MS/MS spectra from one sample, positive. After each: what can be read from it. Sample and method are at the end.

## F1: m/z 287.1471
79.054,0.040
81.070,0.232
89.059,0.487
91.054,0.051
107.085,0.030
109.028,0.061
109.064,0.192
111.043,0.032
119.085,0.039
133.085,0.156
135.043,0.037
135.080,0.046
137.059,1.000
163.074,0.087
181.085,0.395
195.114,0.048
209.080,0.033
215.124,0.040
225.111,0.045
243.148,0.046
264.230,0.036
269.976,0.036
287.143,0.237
Likely formula C14H22O6 ([M+H]+, ion C14H23O6+). RT = 4.2 min.
Peak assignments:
225.111: C12H17O4+ loss of C2H6O2
181.085: C10H13O3+
137.059: C8H9O2+
135.080: C9H11O+
133.085: C6H13O3+
109.064: C7H9O+
109.028: C6H5O2+
91.054: C7H7+
89.059: C4H9O2+
81.070: C6H9+

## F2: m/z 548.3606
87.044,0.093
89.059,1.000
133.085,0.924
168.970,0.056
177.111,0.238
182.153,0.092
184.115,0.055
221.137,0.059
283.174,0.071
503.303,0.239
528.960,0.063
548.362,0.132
Likely formula C24H50O12 ([M+NH4]+, ion C24H54NO12+). Class: Organooxygen compounds. RT = 4.1 min.
Possible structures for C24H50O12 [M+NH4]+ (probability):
CCOCCOCCOCCOCCOCCOCCOCCOCCOCCOCCOCCO (in silico) 0.13
something else 0.87
Peak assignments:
548.362: C24H54NO12+ (precursor)
503.303: C22H47O12+ loss of C2H7N
221.137: C10H21O5+
182.153: C11H20NO+
177.111: C8H17O4+
133.085: C6H13O3+
89.059: C4H9O2+
87.044: C4H7O2+

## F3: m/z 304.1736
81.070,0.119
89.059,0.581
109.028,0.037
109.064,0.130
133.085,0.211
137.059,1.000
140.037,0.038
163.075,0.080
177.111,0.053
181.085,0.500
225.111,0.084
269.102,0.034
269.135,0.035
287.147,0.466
Likely formula C14H22O6 ([M+NH4]+, ion C14H26NO6+). Class: Phenol ethers. RT = 4.3 min.
Possible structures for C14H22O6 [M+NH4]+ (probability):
4-[2-[2-[2-(2-hydroxyethoxy)ethoxy]ethoxy]ethoxy]phenol, OCCOCCOCCOCCOc1ccc(O)cc1 (in silico) 0.09
OCCOCCOCCOCCOc1ccccc1O (in silico) 0.03
something else 0.88
Peak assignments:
287.147: C14H23O6+ loss of NH3
225.111: C12H17O4+ loss of C2H9NO2
177.111: C8H17O4+
163.075: C10H11O2+
137.059: C8H9O2+
133.085: C6H13O3+
109.064: C7H9O+
89.059: C4H9O2+
81.070: C6H9+

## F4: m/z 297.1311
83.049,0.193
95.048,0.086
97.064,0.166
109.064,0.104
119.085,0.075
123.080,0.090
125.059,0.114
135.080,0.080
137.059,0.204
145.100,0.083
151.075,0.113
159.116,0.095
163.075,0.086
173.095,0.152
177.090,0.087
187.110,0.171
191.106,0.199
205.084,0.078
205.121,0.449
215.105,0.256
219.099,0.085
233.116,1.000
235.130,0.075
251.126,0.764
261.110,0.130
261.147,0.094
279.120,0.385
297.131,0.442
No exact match. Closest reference: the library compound, CC1C(=O)OC2C1CCC1(C)C(=O)C(=O)C(O)C(C)C21 ([M+H]+ 281.1384), shifted by +15.9949 (+O). (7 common, 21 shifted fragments) Formula C15H20O6, [M+H]+. The formula is firmer than the structure. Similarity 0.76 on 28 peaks. RT = 4.5 min.
Peak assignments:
297.131: C15H21O6+ (precursor)
279.120: C15H19O5+ loss of H2O
261.110: C15H17O4+ loss of 2 H2O
251.126: C14H19O4+ loss of CH2O2
235.130: C14H19O3+ loss of CH2O3
233.116: C14H17O3+ loss of CH2O2 + H2O
215.105: C14H15O2+ loss of CH6O4
205.121: C13H17O2+ loss of C2H4O4
205.084: C12H13O3+ loss of C3H8O3
191.106: C12H15O2+
187.110: C13H15O+
177.090: C11H13O2+
173.095: C12H13O+
163.075: C10H11O2+
151.075: C9H11O2+
145.100: C11H13+
135.080: C9H11O+
125.059: C7H9O2+
123.080: C8H11O+
119.085: C9H11+
109.064: C7H9O+
97.064: C6H9O+
95.048: C6H7O+
83.049: C5H7O+

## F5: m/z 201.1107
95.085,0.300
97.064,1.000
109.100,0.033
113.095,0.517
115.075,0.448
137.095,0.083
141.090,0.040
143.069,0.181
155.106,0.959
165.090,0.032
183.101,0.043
Composition C10H17O4+; not identified further. RT = 4.1 min.
Peak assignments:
183.101: C10H15O3+ loss of H2O
155.106: C9H15O2+ loss of CH2O2
143.069: C7H11O3+ loss of C3H6O
141.090: C8H13O2+ loss of C2H4O2
137.095: C9H13O+ loss of CH2O2 + H2O
115.075: C6H11O2+ loss of C4H6O2
113.095: C7H13O+ loss of C3H4O3
97.064: C6H9O+
95.085: C7H11+

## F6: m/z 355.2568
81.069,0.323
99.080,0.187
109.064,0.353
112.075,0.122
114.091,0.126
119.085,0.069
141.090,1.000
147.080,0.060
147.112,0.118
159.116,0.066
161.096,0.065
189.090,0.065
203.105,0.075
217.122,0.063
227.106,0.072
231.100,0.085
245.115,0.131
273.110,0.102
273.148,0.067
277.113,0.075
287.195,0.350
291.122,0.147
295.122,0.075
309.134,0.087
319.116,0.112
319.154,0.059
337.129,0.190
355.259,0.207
Likely formula C19H34N2O4 ([M+H]+, ion C19H35N2O4+). RT = 4.4 min.
Peak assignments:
355.259: C19H35N2O4+ (precursor)
287.195: C14H27N2O4+ loss of C5H8
189.090: C12H13O2+
161.096: C11H13O+
159.116: C12H15+
147.112: C6H15N2O2+
147.080: C10H11O+
141.090: C8H13O2+
119.085: C9H11+
114.091: C6H12NO+
112.075: C6H10NO+
109.064: C7H9O+
99.080: C6H11O+
81.069: C6H9+

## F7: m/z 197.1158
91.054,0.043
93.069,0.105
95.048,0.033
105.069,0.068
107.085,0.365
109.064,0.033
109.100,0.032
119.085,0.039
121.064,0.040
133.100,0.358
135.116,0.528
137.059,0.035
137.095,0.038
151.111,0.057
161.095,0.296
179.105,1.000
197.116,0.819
Putatively Loliolide (C11H16O3, [M+H]+): CC1(C)CC(O)CC2(C)OC(=O)C=C12. Belongs to Benzofurans. RT = 4.3 min.
Peak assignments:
197.116: C11H17O3+ (precursor)
179.105: C11H15O2+ loss of H2O
161.095: C11H13O+ loss of 2 H2O
151.111: C10H15O+ loss of CH2O2
137.095: C9H13O+ loss of C2H4O2
137.059: C8H9O2+ loss of C3H8O
135.116: C10H15+ loss of CH2O3
133.100: C10H13+ loss of CH2O2 + H2O
121.064: C8H9O+ loss of C3H8O2
119.085: C9H11+ loss of C2H6O3
109.100: C8H13+ loss of C3H4O3
109.064: C7H9O+ loss of C4H8O2
107.085: C8H11+ loss of C3H6O3
105.069: C8H9+ loss of C3H8O3
95.048: C6H7O+
93.069: C7H9+
91.054: C7H7+

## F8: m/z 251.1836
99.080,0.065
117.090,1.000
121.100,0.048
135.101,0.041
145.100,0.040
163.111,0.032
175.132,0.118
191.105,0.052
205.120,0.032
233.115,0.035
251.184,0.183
Likely formula C12H26O5 ([M+H]+, ion C12H27O5+). Class: Organooxygen compounds. RT = 4.3 min.
Peak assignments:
251.184: C12H27O5+ (precursor)
175.132: C9H19O3+ loss of C3H8O2
135.101: C6H15O3+
121.100: C9H13+
117.090: C6H13O2+
99.080: C6H11O+

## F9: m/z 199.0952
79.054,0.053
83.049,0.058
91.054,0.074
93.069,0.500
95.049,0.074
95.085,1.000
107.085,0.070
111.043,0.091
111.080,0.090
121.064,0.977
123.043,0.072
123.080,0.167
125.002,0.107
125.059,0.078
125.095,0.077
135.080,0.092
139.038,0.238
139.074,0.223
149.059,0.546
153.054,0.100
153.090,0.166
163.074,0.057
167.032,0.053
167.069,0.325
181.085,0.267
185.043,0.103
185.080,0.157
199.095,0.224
Likely formula C10H14O4 ([M+H]+, ion C10H15O4+). RT = 4.4 min.
Peak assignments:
199.095: C10H15O4+ (precursor)
185.080: C9H13O4+ loss of CH2
181.085: C10H13O3+ loss of H2O
167.069: C9H11O3+ loss of CH4O
163.074: C10H11O2+ loss of 2 H2O
153.090: C9H13O2+ loss of CH2O2
153.054: C8H9O3+ loss of C2H6O
149.059: C9H9O2+ loss of CH6O2
139.074: C8H11O2+ loss of C2H4O2
139.038: C7H7O3+ loss of C3H8O
135.080: C9H11O+ loss of CH2O2 + H2O
125.095: C8H13O+ loss of C2H2O3
125.059: C7H9O2+ loss of C3H6O2
123.080: C8H11O+ loss of C2H4O3
123.043: C7H7O2+ loss of C3H8O2
121.064: C8H9O+ loss of C2H6O3
111.080: C7H11O+ loss of C3H4O3
111.043: C6H7O2+ loss of C4H8O2
107.085: C8H11+ loss of C2H4O4
95.085: C7H11+
95.049: C6H7O+
93.069: C7H9+
91.054: C7H7+
83.049: C5H7O+
79.054: C6H7+

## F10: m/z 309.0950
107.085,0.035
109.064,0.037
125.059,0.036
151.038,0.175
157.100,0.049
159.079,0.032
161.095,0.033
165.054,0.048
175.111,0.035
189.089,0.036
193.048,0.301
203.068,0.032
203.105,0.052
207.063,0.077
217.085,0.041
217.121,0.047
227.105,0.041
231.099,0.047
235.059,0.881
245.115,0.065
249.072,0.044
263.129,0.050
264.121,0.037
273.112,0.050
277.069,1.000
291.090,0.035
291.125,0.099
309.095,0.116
Likely formula C15H16O7 ([M+H]+, ion C15H17O7+). RT = 4.2 min.
Peak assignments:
309.095: C15H17O7+ (precursor)
277.069: C14H13O6+ loss of CH4O
235.059: C12H11O5+ loss of C3H6O2
217.085: C13H13O3+ loss of C2H4O4
207.063: C11H11O4+
203.105: C13H15O2+
193.048: C10H9O4+
165.054: C9H9O3+
157.100: C12H13+
151.038: C8H7O3+

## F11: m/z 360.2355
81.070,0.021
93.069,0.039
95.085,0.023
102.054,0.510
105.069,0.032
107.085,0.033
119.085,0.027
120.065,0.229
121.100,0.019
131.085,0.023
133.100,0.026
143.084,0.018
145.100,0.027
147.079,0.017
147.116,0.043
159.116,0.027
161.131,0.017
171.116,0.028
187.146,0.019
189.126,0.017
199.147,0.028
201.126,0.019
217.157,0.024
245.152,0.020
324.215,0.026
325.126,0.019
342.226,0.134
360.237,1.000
Likely formula C18H33NO6 ([M+H]+, ion C18H34NO6+). RT = 4.3 min.
Peak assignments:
360.237: C18H34NO6+ (precursor)
342.226: C18H32NO5+ loss of H2O
324.215: C18H30NO4+ loss of 2 H2O
217.157: C15H21O+
199.147: C15H19+
171.116: C13H15+
159.116: C12H15+
147.116: C11H15+
145.100: C11H13+
133.100: C10H13+
131.085: C10H11+
120.065: C4H10NO3+
119.085: C9H11+
107.085: C8H11+
105.069: C8H9+
102.054: C4H8NO2+
95.085: C7H11+
93.069: C7H9+
81.070: C6H9+

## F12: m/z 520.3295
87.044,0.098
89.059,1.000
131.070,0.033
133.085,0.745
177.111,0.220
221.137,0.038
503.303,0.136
C22H46O12, seen as [M+NH4]+. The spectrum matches undecaethylene glycol, OCCOCCOCCOCCOCCOCCOCCOCCOCCOCCOCCO (MSI level 2). No standard was run, so an isomer is possible. Compound class: Organooxygen compounds. RT = 4.1 min.
Peak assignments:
503.303: C22H47O12+ loss of NH3
221.137: C10H21O5+ (*CCOCCOCCOCCOCCO)
177.111: C8H17O4+ (*CCOCCOCCOCCO)
133.085: C6H13O3+ (*CCOCCOCCO)
131.070: C6H11O3+
89.059: C4H9O2+ (*CCOCCO)
87.044: C4H7O2+

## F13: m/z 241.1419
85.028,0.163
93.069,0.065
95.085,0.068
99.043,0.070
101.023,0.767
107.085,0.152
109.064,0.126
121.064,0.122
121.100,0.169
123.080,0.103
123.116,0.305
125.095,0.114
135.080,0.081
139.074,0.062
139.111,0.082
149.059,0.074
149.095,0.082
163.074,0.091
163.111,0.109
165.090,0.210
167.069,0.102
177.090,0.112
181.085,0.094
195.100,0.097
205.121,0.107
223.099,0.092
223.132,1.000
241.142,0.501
Likely formula C13H20O4 ([M+H]+, ion C13H21O4+). RT = 4.2 min.
Peak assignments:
241.142: C13H21O4+ (precursor)
223.132: C13H19O3+ loss of H2O
205.121: C13H17O2+ loss of 2 H2O
195.100: C11H15O3+ loss of C2H6O
181.085: C10H13O3+ loss of C3H8O
177.090: C11H13O2+ loss of C2H8O2
167.069: C9H11O3+ loss of C4H10O
165.090: C10H13O2+ loss of C3H8O2
163.111: C11H15O+ loss of C2H6O3
163.074: C10H11O2+ loss of C3H10O2
149.095: C10H13O+ loss of C3H8O3
139.111: C9H15O+
139.074: C8H11O2+
135.080: C9H11O+
125.095: C8H13O+
123.116: C9H15+
123.080: C8H11O+
121.100: C9H13+
121.064: C8H9O+
109.064: C7H9O+
107.085: C8H11+
101.023: C4H5O3+
99.043: C5H7O2+
95.085: C7H11+
93.069: C7H9+
85.028: C4H5O2+

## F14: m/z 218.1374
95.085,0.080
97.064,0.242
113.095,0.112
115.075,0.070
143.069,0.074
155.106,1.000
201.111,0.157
Composition C10H20NO4+; not identified further. RT = 4.2 min.
Peak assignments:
201.111: C10H17O4+ loss of NH3
155.106: C9H15O2+ loss of CH5NO2
143.069: C7H11O3+ loss of C3H9NO
115.075: C6H11O2+
113.095: C7H13O+
97.064: C6H9O+
95.085: C7H11+

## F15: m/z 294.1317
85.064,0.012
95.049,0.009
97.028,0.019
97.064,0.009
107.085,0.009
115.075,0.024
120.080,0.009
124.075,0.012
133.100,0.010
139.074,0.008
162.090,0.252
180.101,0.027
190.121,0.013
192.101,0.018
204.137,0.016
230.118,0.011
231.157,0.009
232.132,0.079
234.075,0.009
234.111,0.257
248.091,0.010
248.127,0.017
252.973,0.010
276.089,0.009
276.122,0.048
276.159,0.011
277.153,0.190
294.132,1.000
Composition C15H20NO5+; not identified further. RT = 4.2 min.
Peak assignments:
294.132: C15H20NO5+ (precursor)
276.122: C15H18NO4+ loss of H2O
248.127: C14H18NO3+ loss of CH2O2
234.111: C13H16NO3+ loss of C2H4O2
232.132: C14H18NO2+ loss of CH2O3
204.137: C13H18NO+ loss of C2H2O4
192.101: C11H14NO2+
190.121: C12H16NO+
180.101: C10H14NO2+
162.090: C10H12NO+
124.075: C7H10NO+
115.075: C6H11O2+
97.028: C5H5O2+
85.064: C5H9O+

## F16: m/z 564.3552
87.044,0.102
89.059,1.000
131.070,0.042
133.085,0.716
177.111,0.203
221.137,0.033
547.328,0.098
Level 2: dodecaethylene glycol | C24H50O13 | [M+NH4]+ | OCCOCCOCCOCCOCCOCCOCCOCCOCCOCCOCCOCCO. (Organooxygen compounds). RT = 4.3 min.
Peak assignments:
221.137: C10H21O5+ (*CCOCCOCCOCCOCCO)
177.111: C8H17O4+ (*CCOCCOCCOCCO)
133.085: C6H13O3+ (*CCOCCOCCO)
131.070: C6H11O3+
89.059: C4H9O2+ (*CCOCCO)
87.044: C4H7O2+

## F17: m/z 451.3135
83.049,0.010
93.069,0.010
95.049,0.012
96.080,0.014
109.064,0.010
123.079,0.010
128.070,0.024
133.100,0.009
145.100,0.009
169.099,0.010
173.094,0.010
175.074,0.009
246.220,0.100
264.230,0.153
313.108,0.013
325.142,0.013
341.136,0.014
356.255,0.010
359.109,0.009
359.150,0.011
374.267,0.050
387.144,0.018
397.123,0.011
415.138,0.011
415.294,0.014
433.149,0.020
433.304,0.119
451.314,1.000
Composition C25H43N2O5+; not identified further. RT = 4.4 min.
Peak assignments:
451.314: C25H43N2O5+ (precursor)
433.304: C25H41N2O4+ loss of H2O
374.267: C23H36NO3+ loss of C2H7NO2
356.255: C23H34NO2+ loss of C2H9NO3
264.230: C17H30NO+
246.220: C17H28N+
175.074: C11H11O2+
173.094: C12H13O+
169.099: C13H13+
145.100: C11H13+
133.100: C10H13+
128.070: C6H10NO2+
123.079: C8H11O+
109.064: C7H9O+
96.080: C6H10N+
95.049: C6H7O+
93.069: C7H9+
83.049: C5H7O+

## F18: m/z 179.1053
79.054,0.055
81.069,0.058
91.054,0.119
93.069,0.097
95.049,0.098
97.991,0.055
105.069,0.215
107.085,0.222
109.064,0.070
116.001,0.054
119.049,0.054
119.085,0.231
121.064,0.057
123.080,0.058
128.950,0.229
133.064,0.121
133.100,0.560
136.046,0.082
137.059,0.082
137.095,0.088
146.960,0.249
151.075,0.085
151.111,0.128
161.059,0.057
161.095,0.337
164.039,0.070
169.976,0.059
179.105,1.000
Composition C11H15O2+; not identified further. RT = 4.3 min.
Peak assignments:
179.105: C11H15O2+ (precursor)
161.095: C11H13O+ loss of H2O
151.111: C10H15O+ loss of CO
151.075: C9H11O2+ loss of C2H4
137.095: C9H13O+ loss of C2H2O
137.059: C8H9O2+ loss of C3H6
133.100: C10H13+ loss of CH2O2
133.064: C9H9O+ loss of C2H6O
123.080: C8H11O+ loss of C3H4O
121.064: C8H9O+ loss of C3H6O
119.085: C9H11+ loss of C2H4O2
119.049: C8H7O+ loss of C3H8O
109.064: C7H9O+ loss of C4H6O
107.085: C8H11+ loss of C3H4O2
105.069: C8H9+ loss of C3H6O2
95.049: C6H7O+ loss of C5H8O
93.069: C7H9+ loss of C4H6O2
91.054: C7H7+ loss of C4H8O2
81.069: C6H9+ loss of C5H6O2
79.054: C6H7+

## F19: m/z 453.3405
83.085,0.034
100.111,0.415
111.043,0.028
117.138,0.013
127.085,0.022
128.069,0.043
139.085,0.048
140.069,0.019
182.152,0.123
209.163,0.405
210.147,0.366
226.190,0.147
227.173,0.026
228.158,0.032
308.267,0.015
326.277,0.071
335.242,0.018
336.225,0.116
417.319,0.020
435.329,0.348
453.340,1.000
Composition C24H45N4O4+; not identified further. Class: Lactams. RT = 4.4 min.
Peak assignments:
453.340: C24H45N4O4+ (precursor)
435.329: C24H43N4O3+ loss of H2O
417.319: C24H41N4O2+ loss of 2 H2O
336.225: C18H30N3O3+
335.242: C18H31N4O2+
326.277: C18H36N3O2+
228.158: C12H22NO3+
227.173: C12H23N2O2+
226.190: C12H24N3O+
210.147: C12H20NO2+
209.163: C12H21N2O+
182.152: C11H20NO+
140.069: C7H10NO2+
139.085: C7H11N2O+
128.069: C6H10NO2+
127.085: C6H11N2O+
111.043: C6H7O2+
100.111: C6H14N+
83.085: C6H11+

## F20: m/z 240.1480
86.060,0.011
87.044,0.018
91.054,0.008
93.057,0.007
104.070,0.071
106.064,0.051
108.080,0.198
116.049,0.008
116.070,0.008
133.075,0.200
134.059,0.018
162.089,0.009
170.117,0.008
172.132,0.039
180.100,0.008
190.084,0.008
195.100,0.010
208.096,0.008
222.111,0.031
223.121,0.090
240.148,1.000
[M+H]+ of C15H17N3: Ditolylguanidine, Cc1ccccc1N=C(N)Nc1ccccc1C, or an isomer much like it. RT = 4.1 min.
Possible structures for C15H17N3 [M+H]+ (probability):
Ditolylguanidine, Cc1ccccc1N=C(N)Nc1ccccc1C 0.41
something else 0.59
Peak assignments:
240.148: C15H18N3+ (precursor)
223.121: C15H15N2+ loss of NH3
133.075: C8H9N2+
116.049: C8H6N+
108.080: C7H10N+
106.064: C7H8N+

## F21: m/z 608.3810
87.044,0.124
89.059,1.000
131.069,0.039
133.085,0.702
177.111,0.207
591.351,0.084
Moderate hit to HO-PEG13-OH, OCCOCCOCCOCCOCCOCCOCCOCCOCCOCCOCCOCCOCCO; C26H54O14 as [M+NH4]+. The formula is firmer than the structure. RT = 4.4 min.
Peak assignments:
177.111: C8H17O4+
133.085: C6H13O3+
89.059: C4H9O2+
87.044: C4H7O2+

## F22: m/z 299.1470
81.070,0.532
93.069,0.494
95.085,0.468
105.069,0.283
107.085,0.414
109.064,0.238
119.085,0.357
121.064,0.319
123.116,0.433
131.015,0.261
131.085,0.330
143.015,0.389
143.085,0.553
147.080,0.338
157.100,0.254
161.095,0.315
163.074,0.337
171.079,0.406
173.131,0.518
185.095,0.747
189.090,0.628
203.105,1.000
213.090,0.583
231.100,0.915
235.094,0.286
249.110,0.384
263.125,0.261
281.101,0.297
Likely formula C15H22O6 ([M+H]+, ion C15H23O6+). RT = 4.1 min.
Peak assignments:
263.125: C15H19O4+ loss of 2 H2O
249.110: C14H17O4+ loss of CH6O2
231.100: C14H15O3+ loss of CH8O3
213.090: C14H13O2+ loss of CH10O4
203.105: C13H15O2+ loss of C2H8O4
189.090: C12H13O2+
185.095: C13H13O+
173.131: C13H17+
171.079: C12H11O+
163.074: C10H11O2+
161.095: C11H13O+
157.100: C12H13+
147.080: C10H11O+
143.085: C11H11+
131.085: C10H11+
123.116: C9H15+
121.064: C8H9O+
119.085: C9H11+
109.064: C7H9O+
107.085: C8H11+
105.069: C8H9+
95.085: C7H11+
93.069: C7H9+
81.070: C6H9+

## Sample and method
Source given for the study: environmental samples
Acquired on: Q Exactive
Material: seawater dissolved organic matter
Extract: PPL solid-phase extraction
Setting: BEAST 2018 mesocosm experiment
Bloom: 3
Dataset: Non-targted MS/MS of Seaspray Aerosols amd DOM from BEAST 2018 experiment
Tags: DOM, Seaspray, Aerosol
